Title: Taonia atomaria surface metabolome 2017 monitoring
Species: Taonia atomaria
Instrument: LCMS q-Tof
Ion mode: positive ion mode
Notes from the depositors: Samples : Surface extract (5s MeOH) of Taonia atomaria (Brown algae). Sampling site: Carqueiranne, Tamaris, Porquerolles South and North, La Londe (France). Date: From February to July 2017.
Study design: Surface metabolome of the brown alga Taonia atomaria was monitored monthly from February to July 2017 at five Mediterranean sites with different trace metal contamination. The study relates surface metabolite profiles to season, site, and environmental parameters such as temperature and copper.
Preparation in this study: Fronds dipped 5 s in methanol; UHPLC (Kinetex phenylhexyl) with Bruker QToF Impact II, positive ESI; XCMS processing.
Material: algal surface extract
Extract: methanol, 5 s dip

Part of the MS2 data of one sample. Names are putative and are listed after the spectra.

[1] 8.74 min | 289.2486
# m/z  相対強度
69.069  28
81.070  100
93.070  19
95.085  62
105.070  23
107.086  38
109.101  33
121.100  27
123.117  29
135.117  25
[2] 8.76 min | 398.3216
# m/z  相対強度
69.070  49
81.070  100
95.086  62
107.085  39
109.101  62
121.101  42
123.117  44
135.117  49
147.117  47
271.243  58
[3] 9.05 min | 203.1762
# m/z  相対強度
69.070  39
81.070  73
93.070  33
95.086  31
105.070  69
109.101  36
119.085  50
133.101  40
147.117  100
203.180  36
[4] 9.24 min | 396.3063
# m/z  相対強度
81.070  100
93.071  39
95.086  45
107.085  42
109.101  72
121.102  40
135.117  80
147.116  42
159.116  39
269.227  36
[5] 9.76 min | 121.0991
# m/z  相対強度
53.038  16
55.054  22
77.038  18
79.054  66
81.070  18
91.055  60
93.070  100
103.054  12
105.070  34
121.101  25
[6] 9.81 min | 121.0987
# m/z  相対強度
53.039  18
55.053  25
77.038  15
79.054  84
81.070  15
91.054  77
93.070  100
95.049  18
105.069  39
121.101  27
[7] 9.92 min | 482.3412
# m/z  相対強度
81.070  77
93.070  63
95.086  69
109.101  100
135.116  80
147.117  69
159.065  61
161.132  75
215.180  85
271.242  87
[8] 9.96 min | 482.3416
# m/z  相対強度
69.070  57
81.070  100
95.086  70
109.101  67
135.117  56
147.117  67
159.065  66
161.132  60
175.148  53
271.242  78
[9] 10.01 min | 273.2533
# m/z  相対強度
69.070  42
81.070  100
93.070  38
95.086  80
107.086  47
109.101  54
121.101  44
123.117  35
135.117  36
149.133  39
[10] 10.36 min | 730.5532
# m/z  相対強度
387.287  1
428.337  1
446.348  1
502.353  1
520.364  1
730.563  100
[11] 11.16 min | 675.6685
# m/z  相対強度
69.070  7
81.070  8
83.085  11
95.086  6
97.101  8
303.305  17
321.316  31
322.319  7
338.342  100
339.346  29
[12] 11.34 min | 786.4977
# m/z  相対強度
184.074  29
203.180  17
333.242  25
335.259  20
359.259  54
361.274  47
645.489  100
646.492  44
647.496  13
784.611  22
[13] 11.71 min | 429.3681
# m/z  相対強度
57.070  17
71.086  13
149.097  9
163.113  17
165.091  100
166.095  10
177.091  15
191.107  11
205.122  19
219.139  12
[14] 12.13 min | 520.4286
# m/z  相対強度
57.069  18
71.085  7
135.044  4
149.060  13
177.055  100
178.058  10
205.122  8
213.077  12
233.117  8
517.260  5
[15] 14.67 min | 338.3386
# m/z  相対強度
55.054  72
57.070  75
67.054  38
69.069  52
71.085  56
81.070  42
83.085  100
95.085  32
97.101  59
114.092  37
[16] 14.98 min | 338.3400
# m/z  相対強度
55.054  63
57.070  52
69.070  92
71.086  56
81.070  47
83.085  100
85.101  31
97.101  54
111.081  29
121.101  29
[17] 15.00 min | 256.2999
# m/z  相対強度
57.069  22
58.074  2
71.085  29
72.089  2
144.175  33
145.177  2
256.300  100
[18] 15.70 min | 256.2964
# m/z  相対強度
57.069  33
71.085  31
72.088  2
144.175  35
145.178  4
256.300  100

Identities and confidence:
1 (289.2486): The ion is C20H33O+.
Peak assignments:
- 69.069 = C5H9+
- 81.070 = C6H9+
- 93.070 = C7H9+
- 95.085 = C7H11+
- 105.070 = C8H9+
- 107.086 = C8H11+
- 109.101 = C8H13+
- 121.100 = C9H13+
- 123.117 = C9H15+
- 135.117 = C10H15+
2 (398.3216): Formula C23H40O4 ([M+NH4]+), rings plus double bonds: 4. No structure assigned.
Peak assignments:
- 69.070 = C5H9+
- 81.070 = C6H9+
- 95.086 = C7H11+
- 107.085 = C8H11+
- 109.101 = C8H13+
- 121.101 = C9H13+
- 123.117 = C9H15+
- 135.117 = C10H15+
- 147.117 = C11H15+
- 271.243 = C20H31+
3 (203.1762): The ion is C15H23+.
Peak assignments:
- 69.070 = C5H9+
- 81.070 = C6H9+
- 93.070 = C7H9+
- 95.086 = C7H11+
- 105.070 = C8H9+ (C7H14 lost)
- 109.101 = C8H13+ (C7H10 lost)
- 119.085 = C9H11+ (C6H12 lost)
- 133.101 = C10H13+ (C5H10 lost)
- 147.117 = C11H15+ (C4H8 lost)
- 203.180 = C15H23+ (precursor)
4 (396.3063): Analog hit: MG 20:3 | [M+NH4]+ | delta -2.0157 | -H2. 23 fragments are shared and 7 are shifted. Likely C23H38O4, observed as [M+NH4]+. The link is tentative.
Peak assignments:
- 81.070 = C6H9+
- 93.071 = C7H9+
- 95.086 = C7H11+
- 107.085 = C8H11+
- 109.101 = C8H13+
- 121.102 = C9H13+
- 135.117 = C10H15+
- 147.116 = C11H15+
- 159.116 = C12H15+
- 269.227 = C20H29+
5 (121.0991): The ion is C9H13+.
Peak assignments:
- 53.038 = C4H5+ (C5H8 lost)
- 55.054 = C4H7+ (C5H6 lost)
- 77.038 = C6H5+ (C3H8 lost)
- 79.054 = C6H7+ (C3H6 lost)
- 81.070 = C6H9+ (C3H4 lost)
- 91.055 = C7H7+ (C2H6 lost)
- 93.070 = C7H9+ (C2H4 lost)
- 105.070 = C8H9+ (CH4 lost)
- 121.101 = C9H13+ (precursor)
6 (121.0987): The ion is C9H13+.
Peak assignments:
- 53.039 = C4H5+ (C5H8 lost)
- 55.053 = C4H7+ (C5H6 lost)
- 77.038 = C6H5+ (C3H8 lost)
- 79.054 = C6H7+ (C3H6 lost)
- 81.070 = C6H9+ (C3H4 lost)
- 91.054 = C7H7+ (C2H6 lost)
- 93.070 = C7H9+ (C2H4 lost)
- 105.069 = C8H9+ (CH4 lost)
- 121.101 = C9H13+ (precursor)
7 (482.3412): Likely formula C27H44O6 ([M+NH4]+, ion C27H48NO6+).
Peak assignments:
- 81.070 = C6H9+
- 93.070 = C7H9+
- 95.086 = C7H11+
- 109.101 = C8H13+
- 135.116 = C10H15+
- 147.117 = C11H15+
- 159.065 = C7H11O4+
- 161.132 = C12H17+
- 215.180 = C16H23+
- 271.242 = C20H31+
8 (482.3416): Likely formula C27H44O6 ([M+NH4]+, ion C27H48NO6+).
Peak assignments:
- 69.070 = C5H9+
- 81.070 = C6H9+
- 95.086 = C7H11+
- 109.101 = C8H13+
- 135.117 = C10H15+
- 147.117 = C11H15+
- 159.065 = C7H11O4+
- 161.132 = C12H17+
- 175.148 = C13H19+
- 271.242 = C20H31+
9 (273.2533): The ion is C20H33+.
Peak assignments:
- 69.070 = C5H9+
- 81.070 = C6H9+
- 93.070 = C7H9+
- 95.086 = C7H11+
- 107.086 = C8H11+
- 109.101 = C8H13+
- 121.101 = C9H13+
- 123.117 = C9H15+
- 135.117 = C10H15+
- 149.133 = C11H17+
10 (730.5532): Tentative composition C44H76NO7+.
Peak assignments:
- 387.287 = C25H39O3+
- 428.337 = C24H46NO5+
- 446.348 = C24H48NO6+
- 502.353 = C30H48NO5+
- 520.364 = C30H50NO6+
- 730.563 = C44H76NO7+ (precursor)
11 (675.6685): The ion is C44H87N2O2+.
Peak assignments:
- 69.070 = C5H9+
- 81.070 = C6H9+
- 83.085 = C6H11+
- 95.086 = C7H11+
- 97.101 = C7H13+
- 303.305 = C22H39+
- 321.316 = C22H41O+
- 338.342 = C22H44NO+
12 (786.4977): Lipid: PE 40:9 (C45H72NO8P, [M+H]+). Sum composition; the individual chains are not resolved.
Peak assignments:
- 203.180 = C15H23+
- 333.242 = C21H33O3+
- 335.259 = C21H35O3+
- 359.259 = C23H35O3+
- 361.274 = C23H37O3+
- 645.489 = C43H65O4+
13 (429.3681): The ion is C29H49O2+.
Candidates, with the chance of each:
- 0.12 Cc1c(C)c2c(c(C)c1O)C=CC(C)(CCCC(C)CCCC(C)CCCC(C)C)O2 as [M+H]+
- 0.09 Tocopherylquinone, CC1=C(C)C(=O)C(CCC(C)(O)CCCC(C)CCCC(C)CCCC(C)C)=C(C)C1=O as [M+H-H2O]+
- 0.04 Cc1c(C)c2c(c(C)c1O)CCC(C)(CCCC(C)CCCC(C)CCCC(C)(C)O)O2 as [M+H-H2O]+
- 0.03 13-hydroxy-alpha-tocopherol, Cc1c(C)c2c(c(C)c1O)CCC(C)(CCCC(C)CCCC(C)CCCC(C)CO)O2 as [M+H-H2O]+
- 0.72 none of these
Peak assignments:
- 57.070 = C4H9+
- 71.086 = C5H11+
- 149.097 = C10H13O+
- 165.091 = C10H13O2+
- 177.091 = C11H13O2+
- 191.107 = C12H15O2+
- 205.122 = C13H17O2+
- 219.139 = C14H19O2+
14 (520.4286): Likely formula C32H54O4 ([M+NH4]+, ion C32H58NO4+).
Peak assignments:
- 57.069 = C4H9+
- 71.085 = C5H11+
- 135.044 = C8H7O2+
- 149.060 = C9H9O2+
- 177.055 = C10H9O3+
- 205.122 = C13H17O2+
- 233.117 = C14H17O3+
15 (338.3386): C22H43NO, seen as [M+H]+: FA 22:1 amide. Double-bond position and branching are not determined.
Peak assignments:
- 55.054 = C4H7+
- 57.070 = C4H9+
- 67.054 = C5H7+
- 69.069 = C5H9+
- 71.085 = C5H11+
- 81.070 = C6H9+
- 83.085 = C6H11+
- 95.085 = C7H11+
- 97.101 = C7H13+
- 114.092 = C6H12NO+
16 (338.3400): Lipid FA 22:1 amide (C22H43NO, [M+H]+), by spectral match. The chain is known only by its carbons and double bonds.
Peak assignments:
- 55.054 = C4H7+
- 57.070 = C4H9+
- 69.070 = C5H9+
- 71.086 = C5H11+
- 81.070 = C6H9+
- 83.085 = C6H11+
- 85.101 = C6H13+
- 97.101 = C7H13+
- 111.081 = C7H11O+
- 121.101 = C9H13+
17 (256.2999): The ion is C17H38N+.
Peak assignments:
- 57.069 = C4H9+
- 71.085 = C5H11+
- 144.175 = C9H22N+
- 256.300 = C17H38N+ (precursor)
18 (256.2964): The ion is C17H38N+.
Peak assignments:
- 57.069 = C4H9+
- 71.085 = C5H11+
- 144.175 = C9H22N+
- 256.300 = C17H38N+ (precursor)
